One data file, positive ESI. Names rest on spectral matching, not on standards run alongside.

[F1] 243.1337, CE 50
98.0963:100[C6H12N+] 84.0807:55[C5H10N+] 98.0600:33[C5H8NO+] 70.0652:30[C4H8N+] 86.0966:19[C5H12N+] 84.0444:17[C4H6NO+] 69.0697:8[C5H9+] 218.0388:8
Call: The ion is C11H19N2O4+. Confidence 0.99. Retention time: 15.9 min.

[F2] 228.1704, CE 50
84.0807:100[C5H10N+] 211.1443:45[C11H19N2O2+ (NH3 lost)] 70.0651:36[C4H8N+] 72.0809:30[C4H10N+] 127.0865:27[C6H11N2O+] 99.0921:22[C5H11N2+] 183.1497:17[C10H19N2O+ (CH3NO lost)] 129.1028:16[C6H13N2O+ (C5H9NO lost)] 112.0760:15[C6H10NO+] 99.0546:11[C4H7N2O+] 183.1114:10 85.0395:10[C3H5N2O+] 228.1705:9[precursor] 80.9355:9 62.9160:9
Call: The ion is C11H22N3O2+. Confidence 0.97. Retention time: 15.9 min.

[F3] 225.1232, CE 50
84.0443:100[C4H6NO+] 58.0651:82[C3H8N+] 86.0966:55[C5H12N+] 225.1258:44[precursor] 168.0696:41 111.0556:36[C5H7N2O+] 56.0495:32[C3H6N+] 86.0599:21[C4H8NO+] 141.0686:14
Call: The ion is C11H17N2O3+. Confidence 0.99. Retention time: 15.9 min.

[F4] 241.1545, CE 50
72.0807:100[C4H10N+] 86.0964:62[C5H12N+] 82.0651:34[C5H8N+] 70.0649:32[C4H8N+] 55.0541:22[C4H7+] 241.1539:21[precursor] 56.9878:13 191.9491:13
Call: The ion is C12H21N2O3+. Confidence 1.00. Retention time: 15.9 min.

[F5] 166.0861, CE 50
120.0806:100[C8H10N+ (CH2O2 lost)] 103.0541:13[C8H7+ (CH5NO2 lost)] 107.0491:3[C7H7O+ (C2H5NO lost)] 93.0701:2[C7H9+ (C2H3NO2 lost)]
Call: Putatively Phenylalanine (C9H11NO2, [M+H]+): C(=O)(O)C(N)Cc1ccccc1. Retention time: 15.9 min.

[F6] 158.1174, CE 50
112.1120:100[C7H14N+ (CH2O2 lost)] 158.1172:39[precursor] 56.0495:13[C3H6N+] 112.0754:11[C6H10NO+ (C2H6O lost)] 70.0652:9[C4H8N+ (C4H8O2 lost)] 44.0494:8[C2H6N+] 50.9438:6 140.1078:6[C8H14NO+ (H2O lost)] 47.9895:6
Call: Ion C8H16NO2+, likely [M+H]+ of C8H15NO2; structure open. Confidence 0.83. Retention time: 15.9 min.
Possible structures for C8H15NO2 [M+H]+ (probability): 2-(ethenylamino)-4-methylpentanoic acid, C=CNC(CC(C)C)C(=O)O (0.18); 2-methyl-4-(2-methylpropyl)-1,3-oxazolidin-5-one, CC(C)CC1NC(C)OC1=O (0.09); 2-(pentylideneamino)propanoic acid, CCCCC=NC(C)C(=O)O (0.06); C=CNC(C(=O)O)C(C)CC (in silico) (0.05); not listed (0.62)

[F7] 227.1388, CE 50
70.0650:100[C4H8N+] 181.1340:59[C10H17N2O+ (CH2O2 lost)] 86.0964:55[C5H12N+] 72.0807:50[C4H10N+] 58.0652:44[C3H8N+] 153.1387:40[C9H17N2+ (C2H2O3 lost)] 82.0649:40[C5H8N+] 68.0493:38[C4H6N+] 113.0716:36[C5H9N2O+] 227.1406:31[precursor] 124.1128:22[C8H14N+] 153.9338:21 214.8956:19
Call: Ion C11H19N2O3+, likely [M+H]+ of C11H18N2O3; structure open. Likely class: Carboxylic acids and derivatives. Confidence 0.96. Retention time: 15.9 min.
Possible structures for C11H18N2O3 [M+H]+ (probability): cyclo(L-Leu-L-4-Hyp), CC(C)CC1NC(=O)C2CC(O)CN2C1=O (0.12); CC(C)CC1NC(=O)C2C(O)CCN2C1=O (0.10); CCC(C)C1NC(=O)C2C(O)CCN2C1=O (0.07); CCC(C)C1NC(=O)C2CCC(O)N2C1=O (0.04); Staphyloamide A, CCC(C)C1NC(=O)C2(O)CCCN2C1=O (0.04); not listed (0.63)

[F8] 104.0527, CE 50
56.0494:100[C3H6N+ (CH4S lost)] 61.0105:58[C2H5S+ (C2H5N lost)] 58.0651:17[C3H8N+ (CH2S lost)] 57.0335:10 87.0441:8 45.0335:5 69.0333:4 86.0600:3 74.0603:3 64.0015:3
Call: The ion is C4H10NS+. May be an in-source fragment. Confidence 1.00. Retention time: 15.9 min.

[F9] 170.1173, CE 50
170.1177:100[precursor] 70.0648:72[C4H8N+] 128.0705:59[C6H10NO2+ (C3H6 lost)]
Call: Ion C9H16NO2+, likely [M+H]+ of C9H15NO2; structure open. Confidence 0.94. Retention time: 15.9 min.

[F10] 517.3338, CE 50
84.0807:100[C5H10N+] 129.1021:29[C6H13N2O+] 86.0964:9[C5H12N+] 101.1072:4[C5H13N2+] 56.0496:3 261.1465:3 389.2433:3 257.1985:3 197.1646:3 134.8789:2 98.0965:2 370.2802:2 94.0680:2
Call: The ion is C23H45N6O7+. Confidence 1.00. Retention time: 15.9 min.

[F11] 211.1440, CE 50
98.0599:100[C5H8NO+] 70.0651:72[C4H8N+] 72.0807:23[C4H10N+] 211.1458:19[precursor] 86.0962:18[C5H12N+] 111.0552:17[C5H7N2O+] 84.0444:13[C4H6NO+] 183.1138:10
Call: The ion is C11H19N2O2+. Likely class: Carboxylic acids and derivatives. Confidence 1.00. Retention time: 15.9 min.

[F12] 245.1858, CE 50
86.0963:100[C5H12N+] 70.0650:18[C4H8N+] 84.0809:8[C5H10N+] 69.0702:5[C5H9+] 120.0809:5[C8H10N+] 72.0806:5[C4H10N+] 98.0603:4 94.9036:2 145.1767:2 99.1268:2 166.9406:2
Call: Formula C12H24N2O3, ion [M+H]+. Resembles H-Leu-Ile-OH (CCC(C)C(NC(=O)C(N)CC(C)C)C(=O)O) but not peak for peak; possibly an isomer. Retention time: 15.9 min.

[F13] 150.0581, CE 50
56.0494:100[C3H6N+ (C2H6O2S lost)] 61.0106:69[C2H5S+ (C3H7NO2 lost)] 104.0528:32[C4H10NS+ (CH2O2 lost)] 133.0315:25[C5H9O2S+ (NH3 lost)] 87.0265:11[C4H7S+ (CH5NO2 lost)] 102.0550:11[C4H8NO2+ (CH4S lost)] 74.0238:6[C2H4NO2+ (C3H8S lost)] 74.0599:5[C3H8NO+ (C2H4OS lost)] 103.0354:3 110.8603:2
Call: [M+H]+ of Methionine (C5H11NO2S); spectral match. CSCCC(N)C(=O)O. Retention time: 15.9 min.

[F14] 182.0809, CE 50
136.0759:100[C8H10NO+ tyrosine immonium] 91.0542:81[C7H7+ benzyl/tropylium] 119.0494:61[C8H7O+ (CH5NO2 lost)] 123.0441:61[C7H7O2+ (C2H5NO lost)] 95.0488:46[C6H7O+ (piece *c1ccc(O)cc1)]
Call: Level 2: Tyrosine | C9H11NO3 | [M+H]+ | NC(Cc1ccc(O)cc1)C(=O)O. Retention time: 15.9 min.

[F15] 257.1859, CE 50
98.0963:100[C6H12N+] 98.0600:42[C5H8NO+] 70.0651:22[C4H8N+] 84.0808:14[C5H10N+] 223.1448:7[C12H19N2O2+ (CH6O lost)] 126.0555:6[C6H8NO2+] 257.1843:4[precursor] 107.9298:4
Call: The ion is C13H25N2O3+. Confidence 0.97. Retention time: 15.9 min.

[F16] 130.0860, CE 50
84.0806:100[C5H10N+ (CH2O2 lost)] 130.0861:21[precursor] 84.0443:14[C4H6NO+ (C2H6O lost)] 56.0493:4[C3H6N+ (C3H6O2 lost)]
Call: The ion is C6H12NO2+. Likely class: Carboxylic acids and derivatives. May be an in-source fragment. Confidence 1.00. Retention time: 15.9 min.

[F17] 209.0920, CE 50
70.0649:100[C4H8N+] 84.0442:57[C4H6NO+] 181.0971:31[C9H13N2O2+ (CO lost)] 125.0715:15[C6H9N2O+ (C4H4O2 lost)]
Call: The ion is C10H13N2O3+. Confidence 1.00. Retention time: 15.9 min.
Possible structures (probability): 1,7-diazatricyclo[7.3.0.03,7]dodecane-2,6,8-trione, O=C1C2CCC(=O)N2C(=O)C2CCCN12 as [M+H]+ (0.21); Cyclo(Pro-Glu), O=C(O)CCC1NC(=O)C2CCCN2C1=O as [M+H-H2O]+ (0.10); PyroGlu-Pro, O=C1CCC(C(=O)N2CCCC2C(=O)O)N1 as [M+H-H2O]+ (0.06); not listed (0.63)

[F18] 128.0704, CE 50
82.0650:100[C5H8N+ (CH2O2 lost)] 128.0710:38[precursor] 55.0541:35[C4H7+ (C2H3NO2 lost)] 100.0759:21[C5H10NO+ (CO lost)] 70.0654:8[C4H8N+ (C2H2O2 lost)]
Call: The ion is C6H10NO2+. Confidence 1.00. Retention time: 15.9 min.
Possible structures (probability): O=C(O)C1=NCCCC1 as [M+H]+ (0.16); Isoguvacine, O=C(O)C1=CCNCC1 as [M+H]+ (0.07); O=C(O)C1CCC(O)CN1 as [M+H-H2O]+ (0.04); 4-Methylene-proline, C=C1CNC(C(=O)O)C1 as [M+H]+ (0.04); not listed (0.69)

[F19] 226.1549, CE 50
209.1277:100[C11H17N2O2+ (NH3 lost)] 70.0650:90[C4H8N+] 125.0712:57[C6H9N2O+] 84.0808:39[C5H10N+] 181.0971:14[C9H13N2O2+ (C2H7N lost)] 181.1326:13[C10H17N2O+ (CH3NO lost)] 54.9681:12
Call: Ion C11H20N3O2+, likely [M+H]+ of C11H19N3O2; structure open. Likely class: Carboxylic acids and derivatives. Confidence 0.81. Retention time: 15.9 min.
Possible structures for C11H19N3O2 [M+H]+ (probability): NCCCCC1NC(=O)C2CCCN2C1=O (0.30); not listed (0.70)

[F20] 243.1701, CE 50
98.0964:100[C6H12N+] 98.0599:44[C5H8NO+] 84.0808:33[C5H10N+] 70.0652:22[C4H8N+] 86.0964:20[C5H12N+] 84.0442:18[C4H6NO+] 181.9922:9 198.1674:8
Call: The ion is C12H23N2O3+. Confidence 0.96. Retention time: 15.9 min.

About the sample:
Sample origin: Escherichia coli
Mass spectrometer: Thermo Orbitrap Exploris 240
Run details: strain: clinical isolate; time: 4 h; material: culture supernatant; dose: 4x MIC
Title: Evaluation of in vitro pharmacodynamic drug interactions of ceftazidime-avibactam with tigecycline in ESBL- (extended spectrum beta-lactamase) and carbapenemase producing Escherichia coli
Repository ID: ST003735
